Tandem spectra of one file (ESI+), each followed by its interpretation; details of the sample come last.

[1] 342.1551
80.0497	100	C5H6N+
83.0493	16	C5H7O+
87.0442	43	C4H7O2+
97.0649	13	C6H9O+
98.0602	56	C5H8NO+
99.0805	11	C6H11O+
103.0391	24	C4H7O3+
111.0441	15	C6H7O2+
118.0652	16	C8H8N+
124.0394	9	C6H6NO2+
125.0598	19	C7H9O2+
132.0809	12	C9H10N+
143.0705	12	C7H11O3+
158.0814	19	C7H12NO3+
159.0807	10	C11H11O+
160.0759	23	C10H10NO+
178.0862	10	C10H12NO2+
184.0606	16	C8H10NO4+
192.1018	13	C11H14NO2+
210.1128	18	C11H16NO3+
243.1019	10	C15H15O3+
250.1301	16
261.1122	16	C15H17O4+
279.1230	13	C15H19O5+
282.1337	87	C14H20NO5+
289.1070	18	C16H17O5+
307.1176	34	C16H19O6+
325.1281	26	C16H21O7+
Assignment: Composition C16H24NO7+; not identified further. Confidence 0.99. Observed at 233 s.

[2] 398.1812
87.0442	11	C4H7O2+
99.0442	10	C5H7O2+
103.0391	74	C4H7O3+
137.0599	12	C8H9O2+
163.0968	12	C7H15O4+
199.0966	100	C10H15O4+
209.1017	9	C8H17O6+
229.1228	7	C15H17O2+
257.1176	9	C16H17O3+
271.0973	7	C16H15O4+
271.1331	10	C17H19O3+
289.1076	8	C16H17O5+
299.1282	17	C18H19O4+
303.1235	8	C17H19O5+
317.1024	13	C17H17O6+
317.1392	22	C18H21O5+
327.1232	12	C19H19O5+
335.1130	11	C17H19O7+
335.1497	13	C18H23O6+
345.0968	10
345.1336	29	C19H21O6+
345.1706	10
363.1069	21
363.1452	41	C19H23O7+
380.1297	9
381.1179	15
381.1564	26
398.1799	10	C19H28NO8+ (precursor)
Assignment: C19H28NO8+; most likely C19H24O8 as [M+NH4]+. No structure assigned. Confidence 1.00. Observed at 237 s.

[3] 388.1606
113.0598	38	C6H9O2+
201.0910	21	C13H13O2+
203.1066	17	C13H15O2+
215.1070	21	C14H15O2+
217.1223	27	C14H17O2+
219.1019	20	C13H15O3+
233.1171	17	C14H17O3+
243.1021	20	C15H15O3+
245.1175	21	C15H17O3+
247.0968	25	C14H15O4+
261.1124	38	C15H17O4+
265.1072	20	C14H17O5+
275.0918	21	C15H15O5+
279.1227	23	C15H19O5+
289.1073	47	C16H17O5+
289.1434	27
293.1022	28	C15H17O6+
307.1176	67	C16H19O6+
307.1542	22
311.1130	20	C15H19O7+
317.1021	29	C17H17O6+
317.1385	33
325.1284	46	C16H21O7+
335.1124	77	C17H19O7+
335.1494	47
353.1232	100	C17H21O8+
353.1604	40
371.1339	34	C17H23O9+
Assignment: C17H26NO9+; most likely C17H22O9 as [M+NH4]+. No structure assigned. Likely class: Prenol lipids. Confidence 0.98. Observed at 238 s.

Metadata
Source given for the study: Ocean Environmental Samples
Acquired on: Q Exactive
Sample metadata: method: Q Exactive
Title: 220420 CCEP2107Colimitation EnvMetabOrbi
Tags: Ocean
Accession: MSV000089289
